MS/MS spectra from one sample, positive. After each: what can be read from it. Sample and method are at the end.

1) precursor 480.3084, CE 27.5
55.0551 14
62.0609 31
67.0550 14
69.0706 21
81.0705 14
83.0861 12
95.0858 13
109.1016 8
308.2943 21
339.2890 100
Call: lysophosphatidylethanolamine; LPE 18:1; C23H46NO7P; [M+H]+. Double-bond position and branching are not determined.
Annotated peaks: 55.0551 C4H7+; 62.0609 C2H8NO+; 67.0550 C5H7+; 69.0706 C5H9+; 81.0705 C6H9+; 83.0861 C6H11+; 95.0858 C7H11+; 109.1016 C8H13+; 308.2943 C20H38NO+ loss of C3H9O6P; 339.2890 C21H39O3+ loss of C2H8NO4P

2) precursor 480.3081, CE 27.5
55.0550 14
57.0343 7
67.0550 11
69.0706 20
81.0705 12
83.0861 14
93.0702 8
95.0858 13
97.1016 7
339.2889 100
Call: lysophosphatidylethanolamine; LPE 18:1; C23H46NO7P; [M+H]+.
Annotated peaks: 55.0550 C4H7+; 57.0343 C3H5O+; 67.0550 C5H7+; 69.0706 C5H9+; 81.0705 C6H9+; 83.0861 C6H11+; 93.0702 C7H9+; 95.0858 C7H11+; 97.1016 C7H13+; 339.2889 C21H39O3+ loss of C2H8NO4P

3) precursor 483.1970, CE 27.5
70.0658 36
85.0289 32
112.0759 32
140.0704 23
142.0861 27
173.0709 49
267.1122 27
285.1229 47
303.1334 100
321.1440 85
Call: Ion C22H31N2O10+, likely [M+H]+ of C22H30N2O10; structure open.
Annotated peaks: 70.0658 C4H8N+; 85.0289 C4H5O2+; 112.0759 C6H10NO+; 140.0704 C7H10NO2+; 142.0861 C7H12NO2+; 173.0709 C10H9N2O+; 285.1229 C16H17N2O3+ loss of C6H14O7; 303.1334 C16H19N2O4+ loss of C6H12O6; 321.1440 C16H21N2O5+ loss of C6H10O5

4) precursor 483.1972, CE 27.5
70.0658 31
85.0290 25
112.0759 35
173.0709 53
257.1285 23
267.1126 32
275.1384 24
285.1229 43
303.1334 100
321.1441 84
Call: Ion C22H31N2O10+, likely [M+H]+ of C22H30N2O10; structure open.
Annotated peaks: 70.0658 C4H8N+; 85.0290 C4H5O2+; 112.0759 C6H10NO+; 173.0709 C10H9N2O+; 257.1285 C15H17N2O2+; 275.1384 C15H19N2O3+; 285.1229 C16H17N2O3+ loss of C6H14O7; 303.1334 C16H19N2O4+ loss of C6H12O6; 321.1441 C16H21N2O5+ loss of C6H10O5

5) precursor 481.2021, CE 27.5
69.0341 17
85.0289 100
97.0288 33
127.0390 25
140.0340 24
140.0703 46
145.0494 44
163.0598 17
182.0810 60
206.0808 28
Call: Ion C19H33N2O12+, likely [M+NH4]+ of C19H29NO12; structure open.
Annotated peaks: 69.0341 C4H5O+; 85.0289 C4H5O2+; 97.0288 C5H5O2+; 127.0390 C6H7O3+; 140.0340 C6H6NO3+; 140.0703 C7H10NO2+; 145.0494 C6H9O4+; 163.0598 C6H11O5+; 182.0810 C9H12NO3+; 206.0808 C11H12NO3+

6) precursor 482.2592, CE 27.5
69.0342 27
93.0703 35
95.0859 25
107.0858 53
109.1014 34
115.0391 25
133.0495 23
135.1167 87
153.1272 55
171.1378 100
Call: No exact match. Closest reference: a known compound, CC(O)C=CC1C(C)CC(OC2OC(COC3OCC(O)(CO)C3O)C(O)C(O)C2O)CC1(C)C ([M+NH4]+ 524.3065), shifted by -42.0470 (-C3H6). 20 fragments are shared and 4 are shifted. So [M+NH4]+ of C21H36O11. Treat the relationship as a lead only.
Annotated peaks: 69.0342 C4H5O+; 93.0703 C7H9+; 95.0859 C7H11+; 107.0858 C8H11+; 109.1014 C8H13+; 115.0391 C5H7O3+; 133.0495 C5H9O4+; 135.1167 C10H15+; 153.1272 C10H17O+; 171.1378 C10H19O2+

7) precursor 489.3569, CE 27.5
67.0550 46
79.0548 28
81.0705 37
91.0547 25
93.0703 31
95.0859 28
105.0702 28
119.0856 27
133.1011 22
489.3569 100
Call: Ion formula C30H49O5+; adduct and structure open.
Annotated peaks: 67.0550 C5H7+; 79.0548 C6H7+; 81.0705 C6H9+; 91.0547 C7H7+; 93.0703 C7H9+; 95.0859 C7H11+; 105.0702 C8H9+; 119.0856 C9H11+; 133.1011 C10H13+; 489.3569 C30H49O5+ (precursor)

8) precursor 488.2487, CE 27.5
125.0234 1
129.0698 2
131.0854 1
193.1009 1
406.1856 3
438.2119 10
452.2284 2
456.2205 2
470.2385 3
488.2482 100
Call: Ion formula C23H38NO10+; adduct and structure open. Class: Prenol lipids.
Annotated peaks: 125.0234 C6H5O3+; 129.0698 C10H9+; 131.0854 C10H11+; 193.1009 C15H13+; 406.1856 C21H28NO7+ loss of C2H10O3; 438.2119 C22H32NO8+ loss of CH6O2; 452.2284 C23H34NO8+ loss of 2 H2O; 470.2385 C23H36NO9+ loss of H2O; 488.2482 C23H38NO10+ (precursor)

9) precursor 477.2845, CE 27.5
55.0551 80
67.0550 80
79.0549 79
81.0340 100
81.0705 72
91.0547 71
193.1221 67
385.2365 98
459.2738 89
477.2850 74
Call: Ion formula C27H41O7+; adduct and structure open.
Annotated peaks: 55.0551 C4H7+; 67.0550 C5H7+; 79.0549 C6H7+; 81.0340 C5H5O+; 81.0705 C6H9+; 91.0547 C7H7+; 193.1221 C12H17O2+; 385.2365 C24H33O4+ loss of C3H8O3; 459.2738 C27H39O6+ loss of H2O; 477.2850 C27H41O7+ (precursor)

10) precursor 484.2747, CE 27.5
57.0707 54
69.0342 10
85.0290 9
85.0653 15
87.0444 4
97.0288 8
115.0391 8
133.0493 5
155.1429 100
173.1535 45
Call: Ion C21H42NO11+, likely [M+NH4]+ of C21H38O11; structure open.
Annotated peaks: 57.0707 C4H9+; 69.0342 C4H5O+; 85.0290 C4H5O2+; 85.0653 C5H9O+; 87.0444 C4H7O2+; 97.0288 C5H5O2+; 115.0391 C5H7O3+; 133.0493 C5H9O4+; 155.1429 C10H19O+; 173.1535 C10H21O2+

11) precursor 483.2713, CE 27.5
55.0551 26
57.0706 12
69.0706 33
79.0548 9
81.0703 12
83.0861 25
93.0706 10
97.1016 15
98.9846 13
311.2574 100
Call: Ion C22H44O9P+, likely [M+H]+ of C22H43O9P; structure open. Class: Glycerophospholipids.
Annotated peaks: 55.0551 C4H7+; 57.0706 C4H9+; 69.0706 C5H9+; 79.0548 C6H7+; 81.0703 C6H9+; 83.0861 C6H11+; 93.0706 C7H9+; 97.1016 C7H13+; 98.9846 H4O4P+; 311.2574 C19H35O3+ loss of C3H9O6P

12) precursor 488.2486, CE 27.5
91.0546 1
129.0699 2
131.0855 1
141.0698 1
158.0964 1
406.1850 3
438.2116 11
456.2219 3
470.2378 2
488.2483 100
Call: Ion formula C23H38NO10+; adduct and structure open.
Annotated peaks: 91.0546 C7H7+; 129.0699 C10H9+; 131.0855 C10H11+; 141.0698 C11H9+; 158.0964 C11H12N+; 406.1850 C21H28NO7+ loss of C2H10O3; 438.2116 C22H32NO8+ loss of CH6O2; 456.2219 C22H34NO9+ loss of CH4O; 470.2378 C23H36NO9+ loss of H2O; 488.2483 C23H38NO10+ (precursor)

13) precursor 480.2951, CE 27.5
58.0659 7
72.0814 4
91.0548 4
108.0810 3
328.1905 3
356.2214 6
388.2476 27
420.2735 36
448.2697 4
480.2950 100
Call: Ion C26H42NO7+, likely [M+H]+ of C26H41NO7; structure open.
Structure candidates for C26H41NO7 [M+H]+, most likely first: CCN1CC2(OC(C)=O)CCC(OC)C34C5CC6C(OC)CC(O)(C5C6OC)C(C(OC)C23)C14 (0.06); CCN1CC2(COC)CCC(OC)C34C1C(CC23)C1(OC(C)=O)CC(OC)C2CC4(O)C1C2O (in silico) (0.05); CCN1CC2(COC)CCC(OC)C34C5CC6C(OC)CC(O)(C(CC23)C14)C5C6(O)OC(C)=O (0.04); not listed (0.85)
Annotated peaks: 58.0659 C3H8N+; 72.0814 C4H10N+; 91.0548 C7H7+; 108.0810 C7H10N+; 388.2476 C23H34NO4+ loss of C3H8O3; 420.2735 C24H38NO5+ loss of C2H4O2; 448.2697 C25H38NO6+ loss of CH4O; 480.2950 C26H42NO7+ (precursor)

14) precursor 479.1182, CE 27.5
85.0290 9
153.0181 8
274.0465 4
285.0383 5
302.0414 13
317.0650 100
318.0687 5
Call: Level 2: Isorhamnetin-3-O-glucoside | C22H22O12 | [M+H]+ | COc1cc(-c2oc3cc(O)cc(O)c3c(=O)c2OC2OC(CO)C(O)C(O)C2O)ccc1O Isomers are not excluded. Class: Flavonoids.
Annotated peaks: 85.0290 C4H5O2+; 153.0181 C7H5O4+; 302.0414 C15H10O7+•; 317.0650 C16H13O7+ loss of C6H10O5

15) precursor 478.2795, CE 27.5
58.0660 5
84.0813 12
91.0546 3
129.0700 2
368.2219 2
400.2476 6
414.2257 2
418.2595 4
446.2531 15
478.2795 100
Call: Ion C26H40NO7+, likely [M+H]+ of C26H39NO7; structure open. Class: Prenol lipids.
Annotated peaks: 58.0660 C3H8N+; 84.0813 C5H10N+; 91.0546 C7H7+; 129.0700 C10H9+; 368.2219 C23H30NO3+ loss of C3H10O4; 400.2476 C24H34NO4+ loss of C2H6O3; 418.2595 C24H36NO5+ loss of C2H4O2; 446.2531 C25H36NO6+ loss of CH4O; 478.2795 C26H40NO7+ (precursor)

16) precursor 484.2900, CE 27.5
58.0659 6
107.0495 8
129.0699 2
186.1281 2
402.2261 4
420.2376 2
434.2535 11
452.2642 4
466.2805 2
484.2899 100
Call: Ion C25H42NO8+, likely [M+H]+ of C25H41NO8; structure open. Class: Prenol lipids.
Annotated peaks: 58.0659 C3H8N+; 107.0495 C7H7O+; 129.0699 C10H9+; 186.1281 C13H16N+; 420.2376 C23H34NO6+ loss of C2H8O2; 434.2535 C24H36NO6+ loss of CH6O2; 452.2642 C24H38NO7+ loss of CH4O; 466.2805 C25H40NO7+ loss of H2O; 484.2899 C25H42NO8+ (precursor)

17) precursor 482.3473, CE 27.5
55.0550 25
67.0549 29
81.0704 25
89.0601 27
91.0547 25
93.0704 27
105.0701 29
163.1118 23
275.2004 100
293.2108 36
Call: Ion formula C27H48NO6+; adduct and structure open.
Annotated peaks: 55.0550 C4H7+; 67.0549 C5H7+; 81.0704 C6H9+; 91.0547 C7H7+; 93.0704 C7H9+; 105.0701 C8H9+; 163.1118 C11H15O+; 275.2004 C18H27O2+; 293.2108 C18H29O3+ loss of C9H19NO3

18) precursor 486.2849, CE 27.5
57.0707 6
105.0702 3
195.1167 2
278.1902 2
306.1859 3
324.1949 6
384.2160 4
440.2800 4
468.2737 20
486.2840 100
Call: Ion C28H40NO6+, likely [M+H]+ of C28H39NO6; structure open. Class: Prenol lipids.
Structure candidates for C28H39NO6 [M+H]+, most likely first: C=C1CC23CC(=O)C4C5(C)CN(C)C6C2C(O)C1CC3C64CC(OC(C)=O)C5OC(=O)C(C)CC (in silico) (0.07); C=C1C2CC3C4(CC(=O)C5C6(C)CC(OC(=O)C(C)CC)CC53C(C4C2O)N(C)C6)C1OC(C)=O (in silico) (0.04); not listed (0.89)
Annotated peaks: 57.0707 C4H9+; 105.0702 C8H9+; 195.1167 C15H15+; 278.1902 C20H24N+; 306.1859 C21H24NO+ loss of C7H16O5; 324.1949 C21H26NO2+ loss of C7H14O4; 384.2160 C23H30NO4+ loss of C5H10O2; 440.2800 C27H38NO4+ loss of CH2O2; 468.2737 C28H38NO5+ loss of H2O; 486.2840 C28H40NO6+ (precursor)

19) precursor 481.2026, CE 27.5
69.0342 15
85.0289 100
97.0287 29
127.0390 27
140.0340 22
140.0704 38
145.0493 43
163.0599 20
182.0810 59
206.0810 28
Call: Ion C19H33N2O12+, likely [M+NH4]+ of C19H29NO12; structure open.
Annotated peaks: 69.0342 C4H5O+; 85.0289 C4H5O2+; 97.0287 C5H5O2+; 127.0390 C6H7O3+; 140.0340 C6H6NO3+; 140.0704 C7H10NO2+; 145.0493 C6H9O4+; 163.0599 C6H11O5+; 182.0810 C9H12NO3+; 206.0810 C11H12NO3+

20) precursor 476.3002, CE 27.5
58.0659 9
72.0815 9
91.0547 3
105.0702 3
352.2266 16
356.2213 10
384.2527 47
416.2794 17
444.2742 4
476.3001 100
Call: Ion C27H42NO6+, likely [M+H]+ of C27H41NO6; structure open.
Structure candidates for C27H41NO6 [M+H]+, most likely first: CCN1CC2(C)CCC(OC)C34C5CC6C(OC(C)=O)CC(OC)(C(CC23)C14)C5C6OC(C)=O (0.08); CCN1CC2(COC)CCC(OC(C)=O)C3(C1)C1CC4C(OC)CC(=CCC23)C1C4OC(C)=O (0.05); CCN1CC2(C)CCC(OC)C34C5CC6C(OC)CC(OC(C)=O)(C(CC23)C14)C5C6OC(C)=O (in silico) (0.05); not listed (0.82)
Annotated peaks: 58.0659 C3H8N+; 72.0815 C4H10N+; 91.0547 C7H7+; 105.0702 C8H9+; 356.2213 C22H30NO3+ loss of C5H12O3; 384.2527 C24H34NO3+ loss of C3H8O3; 416.2794 C25H38NO4+ loss of C2H4O2; 444.2742 C26H38NO5+ loss of CH4O; 476.3001 C27H42NO6+ (precursor)

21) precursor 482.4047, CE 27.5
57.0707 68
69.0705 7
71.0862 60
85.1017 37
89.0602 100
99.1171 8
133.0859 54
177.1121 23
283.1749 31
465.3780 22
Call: Ion C25H56NO7+, likely [M+NH4]+ of C25H52O7; structure open. Class: Organooxygen compounds.
Structure candidates for C25H52O7 [M+NH4]+, most likely first: CCCCCCCCCCCCCOCCOCCOCCOCCOCCOCCO (0.30); CC(C)CCCCCCCCCCOCCOCCOCCOCCOCCOCCO (0.10); not listed (0.60)
Annotated peaks: 57.0707 C4H9+; 69.0705 C5H9+; 71.0862 C5H11+; 85.1017 C6H13+; 99.1171 C7H15+; 283.1749 C12H27O7+ loss of C13H29N; 465.3780 C25H53O7+ loss of NH3

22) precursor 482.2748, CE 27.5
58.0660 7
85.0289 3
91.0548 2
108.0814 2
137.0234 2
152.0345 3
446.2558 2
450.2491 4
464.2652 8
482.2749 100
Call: Ion C25H40NO8+, likely [M+H]+ of C25H39NO8; structure open. Class: Prenol lipids.
Annotated peaks: 58.0660 C3H8N+; 85.0289 C4H5O2+; 91.0548 C7H7+; 108.0814 C7H10N+; 137.0234 C7H5O3+; 152.0345 C7H6NO3+; 446.2558 C25H36NO6+ loss of 2 H2O; 450.2491 C24H36NO7+ loss of CH4O; 464.2652 C25H38NO7+ loss of H2O; 482.2749 C25H40NO8+ (precursor)

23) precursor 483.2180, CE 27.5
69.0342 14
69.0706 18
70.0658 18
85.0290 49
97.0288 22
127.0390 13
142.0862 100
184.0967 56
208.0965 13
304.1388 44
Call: Formula only (level 4): ion C19H35N2O12+; adduct uncertain.
Annotated peaks: 69.0342 C4H5O+; 69.0706 C5H9+; 70.0658 C4H8N+; 85.0290 C4H5O2+; 97.0288 C5H5O2+; 127.0390 C6H7O3+; 142.0862 C7H12NO2+; 184.0967 C9H14NO3+; 208.0965 C11H14NO3+; 304.1388 C13H22NO7+ loss of C6H13NO5

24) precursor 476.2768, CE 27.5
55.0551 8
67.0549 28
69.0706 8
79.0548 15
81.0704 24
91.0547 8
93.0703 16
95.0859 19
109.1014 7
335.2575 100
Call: Fragments are those of a lysophosphatidylethanolamine. Mass fits LPE 18:3, C23H42NO7P, as [M+H]+. Double-bond position and branching are not determined.
Annotated peaks: 55.0551 C4H7+; 67.0549 C5H7+; 69.0706 C5H9+; 79.0548 C6H7+; 81.0704 C6H9+; 91.0547 C7H7+; 93.0703 C7H9+; 95.0859 C7H11+; 109.1014 C8H13+; 335.2575 C21H35O3+ loss of C2H8NO4P

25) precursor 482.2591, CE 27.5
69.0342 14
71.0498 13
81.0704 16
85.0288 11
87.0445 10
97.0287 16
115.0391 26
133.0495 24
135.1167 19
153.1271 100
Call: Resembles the [M+NH4]+ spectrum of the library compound (CC(O)C=CC1C(C)CC(OC2OC(COC3OCC(O)(CO)C3O)C(O)C(O)C2O)CC1(C)C, m/z 524.3065); the precursor differs by -C3H6. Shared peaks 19, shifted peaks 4. Likely C21H36O11, observed as [M+NH4]+. The formula is firmer than the structure.
Annotated peaks: 69.0342 C4H5O+; 81.0704 C6H9+; 85.0288 C4H5O2+; 87.0445 C4H7O2+; 97.0287 C5H5O2+; 115.0391 C5H7O3+; 133.0495 C5H9O4+; 135.1167 C10H15+; 153.1271 C10H17O+

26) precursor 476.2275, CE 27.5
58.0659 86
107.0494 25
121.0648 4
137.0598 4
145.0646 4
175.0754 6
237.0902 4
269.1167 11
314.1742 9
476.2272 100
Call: Ion formula C25H34NO8+; adduct and structure open.
Structure candidates for C25H34NO8 [M]+, most likely first: COc1cc2c(cc1O)C(Cc1ccc(OC3OC(CO)C(O)C(O)C3O)cc1)[N+](C)(C)CC2 (0.30); not listed (0.70)
Annotated peaks: 58.0659 C3H8N+; 107.0494 C7H7O+; 121.0648 C8H9O+; 137.0598 C8H9O2+; 145.0646 C10H9O+; 175.0754 C11H11O2+; 237.0902 C16H13O2+; 269.1167 C17H17O3+; 314.1742 C19H24NO3+ loss of C6H10O5; 476.2272 C25H34NO8+ (precursor)

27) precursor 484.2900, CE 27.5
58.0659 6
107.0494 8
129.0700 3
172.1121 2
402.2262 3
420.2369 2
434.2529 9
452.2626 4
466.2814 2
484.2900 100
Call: Ion C25H42NO8+, likely [M+H]+ of C25H41NO8; structure open. Class: Prenol lipids.
Annotated peaks: 58.0659 C3H8N+; 107.0494 C7H7O+; 129.0700 C10H9+; 172.1121 C12H14N+; 402.2262 C23H32NO5+ loss of C2H10O3; 420.2369 C23H34NO6+ loss of C2H8O2; 434.2529 C24H36NO6+ loss of CH6O2; 466.2814 C25H40NO7+ loss of H2O; 484.2900 C25H42NO8+ (precursor)

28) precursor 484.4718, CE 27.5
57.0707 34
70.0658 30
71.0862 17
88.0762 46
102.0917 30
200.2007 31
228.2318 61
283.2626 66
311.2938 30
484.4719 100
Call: Ion formula C30H62NO3+; adduct and structure open.
Annotated peaks: 57.0707 C4H9+; 71.0862 C5H11+; 200.2007 C12H26NO+; 228.2318 C14H30NO+; 283.2626 C18H35O2+; 311.2938 C20H39O2+ loss of C10H23NO; 484.4719 C30H62NO3+ (precursor)

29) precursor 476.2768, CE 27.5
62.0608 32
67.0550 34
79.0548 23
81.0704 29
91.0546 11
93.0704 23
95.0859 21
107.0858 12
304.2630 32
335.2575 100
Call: Fragments are those of a lysophosphatidylethanolamine. Mass fits LPE 18:3, C23H42NO7P, as [M+H]+.
Annotated peaks: 62.0608 C2H8NO+; 67.0550 C5H7+; 79.0548 C6H7+; 81.0704 C6H9+; 91.0546 C7H7+; 93.0704 C7H9+; 95.0859 C7H11+; 107.0858 C8H11+; 304.2630 C20H34NO+ loss of C3H9O6P; 335.2575 C21H35O3+ loss of C2H8NO4P

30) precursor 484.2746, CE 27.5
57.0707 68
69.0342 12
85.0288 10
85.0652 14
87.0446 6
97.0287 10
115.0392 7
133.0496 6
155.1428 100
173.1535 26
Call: Ion C21H42NO11+, likely [M+NH4]+ of C21H38O11; structure open. Class: Fatty Acyls.
Annotated peaks: 57.0707 C4H9+; 69.0342 C4H5O+; 85.0288 C4H5O2+; 85.0652 C5H9O+; 87.0446 C4H7O2+; 97.0287 C5H5O2+; 115.0392 C5H7O3+; 133.0496 C5H9O4+; 155.1428 C10H19O+; 173.1535 C10H21O2+

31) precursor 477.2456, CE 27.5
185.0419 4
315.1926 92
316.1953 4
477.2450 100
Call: Ion C24H38NaO8+, likely [M+Na]+ of C24H38O8; structure open.
Annotated peaks: 185.0419 C6H10NaO5+; 315.1926 C18H28NaO3+ loss of C6H10O5; 477.2450 C24H38NaO8+ (precursor)

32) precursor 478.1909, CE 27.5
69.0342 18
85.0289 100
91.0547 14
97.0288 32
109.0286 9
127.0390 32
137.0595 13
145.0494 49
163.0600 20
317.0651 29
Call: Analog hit: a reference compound | C=CCc1ccc(OC2OC(COC3OC(CO)C(O)C(O)C3O)C(O)C(O)C2O)c(O)c1 | [M+NH4]+ | delta -14.0157 | -CH2. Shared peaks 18, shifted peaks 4. So [M+NH4]+ of C20H28O12. Reads as one CH2 fewer (demethylated form or lower homolog). Treat the relationship as a lead only.
Annotated peaks: 69.0342 C4H5O+; 85.0289 C4H5O2+; 91.0547 C7H7+; 97.0288 C5H5O2+; 109.0286 C6H5O2+; 127.0390 C6H7O3+; 137.0595 C8H9O2+; 145.0494 C6H9O4+; 163.0600 C6H11O5+

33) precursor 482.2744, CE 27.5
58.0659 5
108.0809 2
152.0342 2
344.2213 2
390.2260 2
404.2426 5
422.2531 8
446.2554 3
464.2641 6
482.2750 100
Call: Ion C25H40NO8+, likely [M+H]+ of C25H39NO8; structure open.
Annotated peaks: 58.0659 C3H8N+; 108.0809 C7H10N+; 152.0342 C7H6NO3+; 344.2213 C21H30NO3+ loss of C4H10O5; 404.2426 C23H34NO5+ loss of C2H6O3; 422.2531 C23H36NO6+ loss of C2H4O2; 446.2554 C25H36NO6+ loss of 2 H2O; 464.2641 C25H38NO7+ loss of H2O; 482.2750 C25H40NO8+ (precursor)

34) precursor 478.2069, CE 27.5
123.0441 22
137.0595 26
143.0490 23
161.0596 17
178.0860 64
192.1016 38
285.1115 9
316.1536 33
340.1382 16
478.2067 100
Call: Ion C24H32NO9+, likely [M+H]+ of C24H31NO9; structure open. Class: Isoquinolines and derivatives.
Annotated peaks: 123.0441 C7H7O2+; 137.0595 C8H9O2+; 143.0490 C10H7O+; 161.0596 C10H9O2+; 178.0860 C10H12NO2+; 192.1016 C11H14NO2+; 285.1115 C17H17O4+ loss of C7H15NO5; 316.1536 C18H22NO4+ loss of C6H10O5; 340.1382 C16H22NO7+ loss of C8H10O2; 478.2067 C24H32NO9+ (precursor)

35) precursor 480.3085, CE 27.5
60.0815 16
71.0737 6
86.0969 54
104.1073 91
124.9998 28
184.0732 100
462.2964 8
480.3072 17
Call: lysophosphatidylcholine; LPC 15:1; C23H46NO7P; [M+H]+. Double-bond position and branching are not determined.
Annotated peaks: 60.0815 C3H10N+; 86.0969 C5H12N+; 104.1073 C5H14NO+; 124.9998 C2H6O4P+; 184.0732 C5H15NO4P+; 462.2964 C23H45NO6P+ loss of H2O; 480.3072 C23H47NO7P+ (precursor)

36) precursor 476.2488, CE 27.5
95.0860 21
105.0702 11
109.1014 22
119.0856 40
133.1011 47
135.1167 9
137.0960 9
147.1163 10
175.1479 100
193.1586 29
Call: Ion C22H38NO10+, likely [M+NH4]+ of C22H34O10; structure open. Class: Prenol lipids.
Annotated peaks: 95.0860 C7H11+; 105.0702 C8H9+; 109.1014 C8H13+; 119.0856 C9H11+; 133.1011 C10H13+; 135.1167 C10H15+; 137.0960 C9H13O+; 147.1163 C11H15+; 175.1479 C13H19+; 193.1586 C13H21O+

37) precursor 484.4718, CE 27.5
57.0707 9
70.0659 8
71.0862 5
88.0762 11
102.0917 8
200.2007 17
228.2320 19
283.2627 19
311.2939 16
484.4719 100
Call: Ion formula C30H62NO3+; adduct and structure open.
Annotated peaks: 57.0707 C4H9+; 71.0862 C5H11+; 200.2007 C12H26NO+; 228.2320 C14H30NO+; 283.2627 C18H35O2+; 311.2939 C20H39O2+ loss of C10H23NO; 484.4719 C30H62NO3+ (precursor)

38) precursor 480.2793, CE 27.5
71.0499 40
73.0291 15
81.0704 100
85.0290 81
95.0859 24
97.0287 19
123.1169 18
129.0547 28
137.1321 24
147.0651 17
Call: Ion C22H42NO10+, likely [M+NH4]+ of C22H38O10; structure open.
Annotated peaks: 71.0499 C4H7O+; 73.0291 C3H5O2+; 81.0704 C6H9+; 85.0290 C4H5O2+; 95.0859 C7H11+; 97.0287 C5H5O2+; 123.1169 C9H15+; 129.0547 C6H9O3+; 137.1321 C10H17+; 147.0651 C6H11O4+

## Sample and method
Source given for the study: Aconitum carmichaelii
Instrument: Q Exactive
Title: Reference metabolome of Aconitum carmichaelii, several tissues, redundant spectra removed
